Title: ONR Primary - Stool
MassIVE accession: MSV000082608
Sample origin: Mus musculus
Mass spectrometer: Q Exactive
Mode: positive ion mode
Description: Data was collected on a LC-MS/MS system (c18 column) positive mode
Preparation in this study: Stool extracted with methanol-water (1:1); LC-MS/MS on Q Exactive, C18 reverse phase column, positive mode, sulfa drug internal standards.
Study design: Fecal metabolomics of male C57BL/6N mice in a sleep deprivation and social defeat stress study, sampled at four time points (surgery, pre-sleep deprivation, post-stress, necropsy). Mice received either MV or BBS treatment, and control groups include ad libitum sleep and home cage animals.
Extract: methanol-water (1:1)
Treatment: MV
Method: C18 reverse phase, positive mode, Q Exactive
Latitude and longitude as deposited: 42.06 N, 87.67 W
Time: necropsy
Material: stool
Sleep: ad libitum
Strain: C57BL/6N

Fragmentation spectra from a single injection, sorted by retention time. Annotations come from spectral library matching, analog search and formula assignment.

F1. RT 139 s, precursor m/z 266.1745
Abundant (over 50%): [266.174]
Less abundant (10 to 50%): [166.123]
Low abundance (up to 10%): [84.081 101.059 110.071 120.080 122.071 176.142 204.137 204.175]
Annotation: Composition C15H24NO3+; not identified further.
Annotated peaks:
m/z 84.081 C5H10N+ (C10H14O3 lost)
m/z 101.059 C5H9O2+ (C10H15NO lost)
m/z 120.080 C8H10N+ (C7H14O3 lost)
m/z 166.123 C10H16NO+ (C5H8O2 lost)
m/z 176.142 C12H18N+ (C3H6O3 lost)
m/z 204.137 C13H18NO+ (C2H6O2 lost)
m/z 204.175 C14H22N+ (CH2O3 lost)
m/z 266.174 precursor

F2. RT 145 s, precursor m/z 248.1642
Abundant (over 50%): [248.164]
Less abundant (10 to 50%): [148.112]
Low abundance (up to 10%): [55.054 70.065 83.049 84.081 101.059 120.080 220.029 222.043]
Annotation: Composition C15H22NO2+; not identified further.
Annotated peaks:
m/z 55.054 C4H7+ (C11H15NO2 lost)
m/z 70.065 C4H8N+ (C11H14O2 lost)
m/z 83.049 C5H7O+ (C10H15NO lost)
m/z 84.081 C5H10N+ (C10H12O2 lost)
m/z 101.059 C5H9O2+ (C10H13N lost)
m/z 120.080 C8H10N+ (C7H12O2 lost)
m/z 148.112 C10H14N+ (C5H8O2 lost)
m/z 248.164 precursor

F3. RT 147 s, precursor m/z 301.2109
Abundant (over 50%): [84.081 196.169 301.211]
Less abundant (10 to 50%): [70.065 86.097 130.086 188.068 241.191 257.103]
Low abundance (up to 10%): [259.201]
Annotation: C15H29N2O4+; most likely C15H28N2O4 as [M+H]+. No structure assigned. Likely class: Carboxylic acids and derivatives.
Possible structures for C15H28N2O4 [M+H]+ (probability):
CCCCCCC(=O)NCCCCC(NC(C)=O)C(=O)O (in silico) (15%)
CC(=O)CCCCCNCCCCC(NC(C)=O)C(=O)O (in silico) (3%)
other (82%)
Annotated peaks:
m/z 70.065 C4H8N+
m/z 84.081 C5H10N+
m/z 86.097 C5H12N+
m/z 130.086 C6H12NO2+ (C9H17NO2 lost)
m/z 196.169 C12H22NO+ (C3H7NO3 lost)
m/z 241.191 C13H25N2O2+ (C2H4O2 lost)
m/z 259.201 C13H27N2O3+ (C2H2O lost)
m/z 301.211 precursor

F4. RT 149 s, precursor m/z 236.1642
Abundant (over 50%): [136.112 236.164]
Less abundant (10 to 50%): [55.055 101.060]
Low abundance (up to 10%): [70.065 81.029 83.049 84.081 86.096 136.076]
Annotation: Composition C14H22NO2+; not identified further.
Annotated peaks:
m/z 55.055 C4H7+ (C10H15NO2 lost)
m/z 83.049 C5H7O+ (C9H15NO lost)
m/z 101.060 C5H9O2+ (C9H13N lost)
m/z 136.112 C9H14N+ (C5H8O2 lost)
m/z 236.164 precursor

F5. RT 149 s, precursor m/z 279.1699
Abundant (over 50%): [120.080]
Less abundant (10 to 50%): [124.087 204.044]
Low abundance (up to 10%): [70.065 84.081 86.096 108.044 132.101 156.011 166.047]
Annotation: C15H23N2O3+; most likely C15H22N2O3 as [M+H]+. No structure assigned.
Possible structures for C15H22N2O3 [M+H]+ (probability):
H-Phe-Leu-OH, CC(C)CC(NC(=O)C(N)Cc1ccccc1)C(=O)O (6%)
Phenylalanylisoleucine, CCC(C)C(NC(=O)C(N)Cc1ccccc1)C(=O)O (4%)
other (90%)
Annotated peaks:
m/z 70.065 C4H8N+
m/z 84.081 C5H10N+ (C10H13NO3 lost)
m/z 86.096 C5H12N+ (C10H11NO3 lost)
m/z 108.044 C6H6NO+ (C9H17NO2 lost)
m/z 120.080 C8H10N+ (C7H13NO3 lost)

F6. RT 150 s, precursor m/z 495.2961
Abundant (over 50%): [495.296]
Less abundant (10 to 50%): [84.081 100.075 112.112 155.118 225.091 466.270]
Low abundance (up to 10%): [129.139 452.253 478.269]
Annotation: C28H39N4O4+; most likely C28H38N4O4 as [M+H]+. No structure assigned.
Possible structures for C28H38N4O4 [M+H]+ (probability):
O=C1CC2NCCCNCCCCN(CCCN1)C(=O)CCc1ccc(O)c(c1)Oc1ccc2cc1 (in silico) (17%)
O=C1CC2NCCCNCCCCN(CCCN1)C(=O)C(Cc1ccc(O)cc1)c1cc2ccc1O (in silico) (3%)
other (80%)
Annotated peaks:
m/z 84.081 C5H10N+
m/z 100.075 C5H10NO+
m/z 112.112 C7H14N+
m/z 129.139 C7H17N2+
m/z 155.118 C8H15N2O+
m/z 225.091 C15H13O2+
m/z 452.253 C26H34N3O4+ (C2H5N lost)
m/z 466.270 C27H36N3O4+ (CH3N lost)
m/z 478.269 C28H36N3O4+ (NH3 lost)
m/z 495.296 precursor

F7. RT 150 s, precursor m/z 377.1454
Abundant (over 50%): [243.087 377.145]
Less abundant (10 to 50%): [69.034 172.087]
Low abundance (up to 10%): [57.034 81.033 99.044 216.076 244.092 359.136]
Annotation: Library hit: Riboflavin; C17H20N4O6; [M+H]+; Cc1cc2nc3c(=O)[nH]c(=O)nc-3n(CC(O)C(O)C(O)CO)c2cc1C.
Annotated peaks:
m/z 57.034 C3H5O+
m/z 69.034 C4H5O+
m/z 81.033 C5H5O+
m/z 99.044 C5H7O2+
m/z 172.087 C10H10N3+
m/z 216.076 C11H10N3O2+ (C6H11NO4 lost)
m/z 243.087 C12H11N4O2+ (C5H10O4 lost)
m/z 359.136 C17H19N4O5+ (H2O lost)
m/z 377.145 precursor

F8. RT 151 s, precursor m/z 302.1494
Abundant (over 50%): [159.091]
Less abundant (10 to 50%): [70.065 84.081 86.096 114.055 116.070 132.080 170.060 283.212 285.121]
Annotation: trp-pro, NC(Cc1c[nH]c2ccccc12)C(=O)N1CCCC1C(=O)O or a close isomer (C16H19N3O3, [M+H]+).
Possible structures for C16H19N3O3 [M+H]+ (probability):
trp-pro, NC(Cc1c[nH]c2ccccc12)C(=O)N1CCCC1C(=O)O (90%)
other (10%)
Annotated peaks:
m/z 70.065 C4H8N+
m/z 84.081 C5H10N+
m/z 86.096 C5H12N+
m/z 114.055 C5H8NO2+ (C11H12N2O lost)
m/z 116.070 C5H10NO2+ (C11H10N2O lost)
m/z 132.080 C9H10N+ (C7H10N2O3 lost)
m/z 159.091 C10H11N2+ (C6H9NO3 lost)
m/z 170.060 C11H8NO+ (C5H12N2O2 lost)

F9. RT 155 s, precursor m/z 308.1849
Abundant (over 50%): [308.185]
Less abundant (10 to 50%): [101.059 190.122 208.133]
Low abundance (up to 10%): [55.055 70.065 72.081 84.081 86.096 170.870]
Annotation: Tentative composition C17H26NO4+.
Annotated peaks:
m/z 55.055 C4H7+
m/z 70.065 C4H8N+
m/z 72.081 C4H10N+
m/z 84.081 C5H10N+
m/z 86.096 C5H12N+
m/z 101.059 C5H9O2+
m/z 190.122 C12H16NO+ (C5H10O3 lost)
m/z 208.133 C12H18NO2+ (C5H8O2 lost)
m/z 308.185 precursor

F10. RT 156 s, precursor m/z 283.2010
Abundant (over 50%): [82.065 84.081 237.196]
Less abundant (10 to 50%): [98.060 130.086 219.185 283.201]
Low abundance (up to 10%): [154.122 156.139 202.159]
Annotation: Composition C15H27N2O3+; not identified further. Likely class: Carboxylic acids and derivatives.
Annotated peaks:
m/z 82.065 C5H8N+
m/z 84.081 C5H10N+ (C10H17NO3 lost)
m/z 98.060 C5H8NO+ (C10H19NO2 lost)
m/z 130.086 C6H12NO2+ (C9H15NO lost)
m/z 154.122 C9H16NO+ (C6H11NO2 lost)
m/z 156.139 C9H18NO+ (C6H9NO2 lost)
m/z 202.159 C14H20N+ (CH7NO3 lost)
m/z 219.185 C14H23N2+ (CH2O2 + H2O lost)
m/z 237.196 C14H25N2O+ (CH2O2 lost)
m/z 283.201 precursor

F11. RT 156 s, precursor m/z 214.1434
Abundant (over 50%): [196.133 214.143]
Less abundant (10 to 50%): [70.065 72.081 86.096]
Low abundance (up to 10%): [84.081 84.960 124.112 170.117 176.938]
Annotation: Composition C11H20NO3+; not identified further.
Annotated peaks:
m/z 70.065 C4H8N+ (C7H12O3 lost)
m/z 72.081 C4H10N+ (C7H10O3 lost)
m/z 86.096 C5H12N+ (C6H8O3 lost)
m/z 124.112 C8H14N+ (C3H6O3 lost)
m/z 170.117 C9H16NO2+ (C2H4O lost)
m/z 196.133 C11H18NO2+ (H2O lost)
m/z 214.143 precursor

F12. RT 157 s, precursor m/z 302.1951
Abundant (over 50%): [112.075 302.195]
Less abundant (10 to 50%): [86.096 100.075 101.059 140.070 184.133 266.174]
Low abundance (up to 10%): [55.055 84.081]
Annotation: C15H28NO5+; most likely C15H27NO5 as [M+H]+. No structure assigned.
Annotated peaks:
m/z 55.055 C4H7+
m/z 84.081 C5H10N+
m/z 86.096 C5H12N+
m/z 100.075 C5H10NO+
m/z 101.059 C5H9O2+
m/z 112.075 C6H10NO+ (C9H18O4 lost)
m/z 140.070 C7H10NO2+ (C8H18O3 lost)
m/z 184.133 C10H18NO2+ (C5H10O3 lost)
m/z 266.174 C15H24NO3+ (2 H2O lost)
m/z 302.195 precursor

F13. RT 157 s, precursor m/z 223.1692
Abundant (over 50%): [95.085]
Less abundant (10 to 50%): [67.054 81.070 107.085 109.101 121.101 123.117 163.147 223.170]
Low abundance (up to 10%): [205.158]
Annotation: Composition C14H23O2+; not identified further.
Annotated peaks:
m/z 67.054 C5H7+ (C9H16O2 lost)
m/z 81.070 C6H9+ (C8H14O2 lost)
m/z 95.085 C7H11+ (C7H12O2 lost)
m/z 107.085 C8H11+ (C6H12O2 lost)
m/z 109.101 C8H13+ (C6H10O2 lost)
m/z 121.101 C9H13+ (C5H10O2 lost)
m/z 123.117 C9H15+ (C5H8O2 lost)
m/z 163.147 C12H19+ (C2H4O2 lost)
m/z 205.158 C14H21O+ (H2O lost)
m/z 223.170 precursor

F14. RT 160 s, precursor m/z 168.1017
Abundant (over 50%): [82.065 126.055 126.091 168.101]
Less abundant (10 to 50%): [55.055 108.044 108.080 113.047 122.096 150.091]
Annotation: Composition C9H14NO2+; not identified further.
Annotated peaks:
m/z 55.055 C4H7+ (C5H7NO2 lost)
m/z 82.065 C5H8N+ (C4H6O2 lost)
m/z 108.044 C6H6NO+ (C3H8O lost)
m/z 108.080 C7H10N+ (C2H4O2 lost)
m/z 122.096 C8H12N+ (CH2O2 lost)
m/z 126.055 C6H8NO2+ (C3H6 lost)
m/z 126.091 C7H12NO+ (C2H2O lost)
m/z 150.091 C9H12NO+ (H2O lost)
m/z 168.101 precursor

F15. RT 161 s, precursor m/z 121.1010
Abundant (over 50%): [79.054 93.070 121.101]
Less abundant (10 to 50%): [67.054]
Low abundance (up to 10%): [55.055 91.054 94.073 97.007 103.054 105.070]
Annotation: Composition C9H13+; not identified further.
Annotated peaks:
m/z 55.055 C4H7+ (C5H6 lost)
m/z 67.054 C5H7+ (C4H6 lost)
m/z 79.054 C6H7+ (C3H6 lost)
m/z 91.054 C7H7+ (C2H6 lost)
m/z 93.070 C7H9+ (C2H4 lost)
m/z 121.101 precursor

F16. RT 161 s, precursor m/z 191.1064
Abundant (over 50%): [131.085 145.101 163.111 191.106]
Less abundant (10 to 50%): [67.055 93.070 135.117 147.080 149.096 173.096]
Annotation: Composition C12H15O2+; not identified further. Possibly formed in the source.
Annotated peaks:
m/z 67.055 C5H7+ (C7H8O2 lost)
m/z 93.070 C7H9+ (C5H6O2 lost)
m/z 131.085 C10H11+ (C2H4O2 lost)
m/z 135.117 C10H15+ (C2O2 lost)
m/z 145.101 C11H13+ (CH2O2 lost)
m/z 147.080 C10H11O+ (C2H4O lost)
m/z 149.096 C10H13O+ (C2H2O lost)
m/z 163.111 C11H15O+ (CO lost)
m/z 173.096 C12H13O+ (H2O lost)
m/z 191.106 precursor

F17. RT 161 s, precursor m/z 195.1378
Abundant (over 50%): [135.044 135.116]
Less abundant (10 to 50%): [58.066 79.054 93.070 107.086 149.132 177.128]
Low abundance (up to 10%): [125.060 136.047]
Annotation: Composition C12H19O2+; not identified further.
Annotated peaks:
m/z 79.054 C6H7+ (C6H12O2 lost)
m/z 93.070 C7H9+ (C5H10O2 lost)
m/z 107.086 C8H11+ (C4H8O2 lost)
m/z 125.060 C7H9O2+ (C5H10 lost)
m/z 135.116 C10H15+ (C2H4O2 lost)
m/z 149.132 C11H17+ (CH2O2 lost)
m/z 177.128 C12H17O+ (H2O lost)

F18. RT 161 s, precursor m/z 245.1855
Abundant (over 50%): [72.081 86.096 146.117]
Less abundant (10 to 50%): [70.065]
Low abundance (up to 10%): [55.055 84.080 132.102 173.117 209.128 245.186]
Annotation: C12H25N2O3+; most likely C12H24N2O3 as [M+H]+. No structure assigned.
Annotated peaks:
m/z 55.055 C4H7+ (C8H18N2O3 lost)
m/z 70.065 C4H8N+ (C8H17NO3 lost)
m/z 72.081 C4H10N+ (C8H15NO3 lost)
m/z 86.096 C5H12N+ (C7H13NO3 lost)
m/z 132.102 C6H14NO2+ (C6H11NO lost)
m/z 146.117 C7H16NO2+ (C5H9NO lost)
m/z 245.186 precursor

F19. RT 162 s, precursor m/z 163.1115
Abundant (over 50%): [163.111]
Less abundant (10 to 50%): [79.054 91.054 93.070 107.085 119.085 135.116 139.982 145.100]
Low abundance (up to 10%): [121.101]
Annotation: Composition C11H15O+; not identified further.
Annotated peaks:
m/z 79.054 C6H7+ (C5H8O lost)
m/z 91.054 C7H7+ (C4H8O lost)
m/z 93.070 C7H9+ (C4H6O lost)
m/z 107.085 C8H11+ (C3H4O lost)
m/z 119.085 C9H11+ (C2H4O lost)
m/z 121.101 C9H13+ (C2H2O lost)
m/z 135.116 C10H15+ (CO lost)
m/z 145.100 C11H13+ (H2O lost)
m/z 163.111 precursor

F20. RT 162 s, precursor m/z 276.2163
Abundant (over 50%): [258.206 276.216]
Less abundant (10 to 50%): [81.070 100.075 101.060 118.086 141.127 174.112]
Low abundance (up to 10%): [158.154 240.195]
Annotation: C14H30NO4+; most likely C14H29NO4 as [M+H]+. No structure assigned.
Annotated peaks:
m/z 81.070 C6H9+ (C8H21NO4 lost)
m/z 100.075 C5H10NO+ (C9H20O3 lost)
m/z 101.060 C5H9O2+ (C9H21NO2 lost)
m/z 118.086 C5H12NO2+ (C9H18O2 lost)
m/z 141.127 C9H17O+ (C5H13NO3 lost)
m/z 158.154 C9H20NO+ (C5H10O3 lost)
m/z 174.112 C8H16NO3+ (C6H14O lost)
m/z 240.195 C14H26NO2+ (2 H2O lost)
m/z 258.206 C14H28NO3+ (H2O lost)
m/z 276.216 precursor

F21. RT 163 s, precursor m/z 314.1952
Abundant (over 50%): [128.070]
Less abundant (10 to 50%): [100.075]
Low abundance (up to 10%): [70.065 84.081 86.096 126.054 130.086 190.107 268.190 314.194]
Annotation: Composition C16H28NO5+; not identified further.
Annotated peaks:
m/z 70.065 C4H8N+
m/z 84.081 C5H10N+
m/z 86.096 C5H12N+
m/z 100.075 C5H10NO+
m/z 128.070 C6H10NO2+ (C10H18O3 lost)
m/z 314.194 precursor

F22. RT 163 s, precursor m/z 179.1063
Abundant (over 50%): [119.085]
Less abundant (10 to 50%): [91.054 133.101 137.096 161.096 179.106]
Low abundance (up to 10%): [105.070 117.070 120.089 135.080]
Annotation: Level 3: related to the [M+H-H2O]+ ion of 3-hydroxy-4,6-nonadienoic acid, CCC=CC=CC(O)CC(=O)O, with +C2H2 (+26.0157 Da). Ion formula C11H15O2+. Suggests C2H2 more (two carbons and a double bond). The formula is firmer than the structure.
Annotated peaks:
m/z 91.054 C7H7+ (C4H8O2 lost)
m/z 105.070 C8H9+ (C3H6O2 lost)
m/z 117.070 C9H9+ (C2H6O2 lost)
m/z 119.085 C9H11+ (C2H4O2 lost)
m/z 133.101 C10H13+ (CH2O2 lost)
m/z 135.080 C9H11O+ (C2H4O lost)
m/z 137.096 C9H13O+ (C2H2O lost)
m/z 161.096 C11H13O+ (H2O lost)
m/z 179.106 precursor

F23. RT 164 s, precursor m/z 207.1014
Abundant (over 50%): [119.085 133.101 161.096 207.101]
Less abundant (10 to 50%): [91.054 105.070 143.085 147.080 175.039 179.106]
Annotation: Composition C12H15O3+; not identified further.
Annotated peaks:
m/z 91.054 C7H7+ (C5H8O3 lost)
m/z 105.070 C8H9+ (C4H6O3 lost)
m/z 119.085 C9H11+ (C3H4O3 lost)
m/z 133.101 C10H13+ (C2H2O3 lost)
m/z 143.085 C11H11+ (CH2O2 + H2O lost)
m/z 147.080 C10H11O+ (C2H4O2 lost)
m/z 161.096 C11H13O+ (CH2O2 lost)
m/z 179.106 C11H15O2+ (CO lost)
m/z 207.101 precursor

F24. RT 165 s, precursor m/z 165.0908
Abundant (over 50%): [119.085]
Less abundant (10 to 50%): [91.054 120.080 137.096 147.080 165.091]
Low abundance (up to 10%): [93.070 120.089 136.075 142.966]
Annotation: Formula only (level 4): ion C10H13O2+; adduct uncertain.
Annotated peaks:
m/z 91.054 C7H7+ (C3H6O2 lost)
m/z 93.070 C7H9+ (C3H4O2 lost)
m/z 119.085 C9H11+ (CH2O2 lost)
m/z 137.096 C9H13O+ (CO lost)
m/z 147.080 C10H11O+ (H2O lost)
m/z 165.091 precursor

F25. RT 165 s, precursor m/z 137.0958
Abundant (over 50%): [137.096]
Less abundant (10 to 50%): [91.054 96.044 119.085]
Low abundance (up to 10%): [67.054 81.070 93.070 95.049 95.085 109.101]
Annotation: Composition C9H13O+; not identified further.
Annotated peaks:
m/z 67.054 C5H7+ (C4H6O lost)
m/z 81.070 C6H9+ (C3H4O lost)
m/z 91.054 C7H7+ (C2H6O lost)
m/z 93.070 C7H9+ (C2H4O lost)
m/z 95.049 C6H7O+ (C3H6 lost)
m/z 95.085 C7H11+ (C2H2O lost)
m/z 109.101 C8H13+ (CO lost)
m/z 119.085 C9H11+ (H2O lost)
m/z 137.096 precursor

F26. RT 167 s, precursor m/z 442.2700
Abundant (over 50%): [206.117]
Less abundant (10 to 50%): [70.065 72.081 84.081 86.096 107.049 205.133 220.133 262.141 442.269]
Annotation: C25H36N3O4+; most likely C25H35N3O4 as [M+H]+. No structure assigned.
Possible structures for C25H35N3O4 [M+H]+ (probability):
NCCCCN(CCCNC(=O)CCc1ccc(O)cc1)C(=O)CCc1ccc(O)cc1 (in silico) (17%)
O=C(CCc1ccc(O)cc1)NCCCCNCCCNC(=O)CCc1ccc(O)cc1 (in silico) (3%)
other (80%)
Annotated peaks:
m/z 70.065 C4H8N+
m/z 72.081 C4H10N+
m/z 84.081 C5H10N+
m/z 86.096 C5H12N+
m/z 107.049 C7H7O+
m/z 205.133 C12H17N2O+
m/z 206.117 C12H16NO2+
m/z 220.133 C13H18NO2+
m/z 442.269 precursor

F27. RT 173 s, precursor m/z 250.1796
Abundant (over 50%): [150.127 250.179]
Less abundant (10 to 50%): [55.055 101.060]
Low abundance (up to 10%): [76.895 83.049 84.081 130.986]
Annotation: Composition C15H24NO2+; not identified further.
Annotated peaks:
m/z 55.055 C4H7+ (C11H17NO2 lost)
m/z 83.049 C5H7O+ (C10H17NO lost)
m/z 84.081 C5H10N+ (C10H14O2 lost)
m/z 101.060 C5H9O2+ (C10H15N lost)
m/z 150.127 C10H16N+ (C5H8O2 lost)
m/z 250.179 precursor

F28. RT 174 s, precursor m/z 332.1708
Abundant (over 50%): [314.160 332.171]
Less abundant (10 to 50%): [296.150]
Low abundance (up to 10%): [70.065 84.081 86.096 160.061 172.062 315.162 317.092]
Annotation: Best formula C16H21N5O3 as [M+H]+; not identified further.
Annotated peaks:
m/z 70.065 C4H8N+
m/z 84.081 C5H10N+
m/z 86.096 C5H12N+
m/z 172.062 C8H6N5+ (C8H16O3 lost)
m/z 296.150 C16H18N5O+ (2 H2O lost)
m/z 314.160 C16H20N5O2+ (H2O lost)
m/z 332.171 precursor

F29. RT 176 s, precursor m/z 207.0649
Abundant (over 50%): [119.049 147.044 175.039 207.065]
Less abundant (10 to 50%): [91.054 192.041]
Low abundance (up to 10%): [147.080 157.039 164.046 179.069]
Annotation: Sinapic acid, C11H12O5, [M+H-H2O]+, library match (level 2). SMILES COc1cc(C=CC(=O)O)cc(OC)c1O.
Annotated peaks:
m/z 91.054 C7H7+ benzyl/tropylium
m/z 119.049 C8H7O+ (C3H4O3 lost)
m/z 147.044 C9H7O2+ coumaroyl acylium
m/z 175.039 C10H7O3+ (CH4O lost)
m/z 179.069 C10H11O3+ (CO lost)
m/z 192.041 C10H8O4+•
m/z 207.065 precursor

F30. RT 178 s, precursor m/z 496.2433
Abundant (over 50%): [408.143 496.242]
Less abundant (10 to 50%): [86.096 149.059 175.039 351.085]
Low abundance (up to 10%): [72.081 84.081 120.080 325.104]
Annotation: C27H34N3O6+; most likely C27H33N3O6 as [M+H]+. No structure assigned.
Possible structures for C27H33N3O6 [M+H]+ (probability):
COc1ccc2cc1Oc1cc(cc(OC)c1O)C=CC(=O)NCCCCNCCCNC(=O)C=C2 (7%)
COc1cc2ccc1Oc1cc(cc(OC)c1O)C=CC(=O)NCCCCNCCCNC(=O)C=C2 (in silico) (5%)
COc1c2ccc(c1OC)Oc1cc(ccc1O)C=CC(=O)NCCCNCCCCNC(=O)C=C2 (4%)
other (84%)
Annotated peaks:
m/z 72.081 C4H10N+
m/z 84.081 C5H10N+
m/z 86.096 C5H12N+
m/z 120.080 C8H10N+
m/z 149.059 C9H9O2+
m/z 175.039 C10H7O3+
m/z 325.104 C17H15N3O4+•
m/z 351.085 C20H15O6+ (C7H19N3 lost)
m/z 408.143 C23H22NO6+ (C4H12N2 lost)
m/z 496.242 precursor
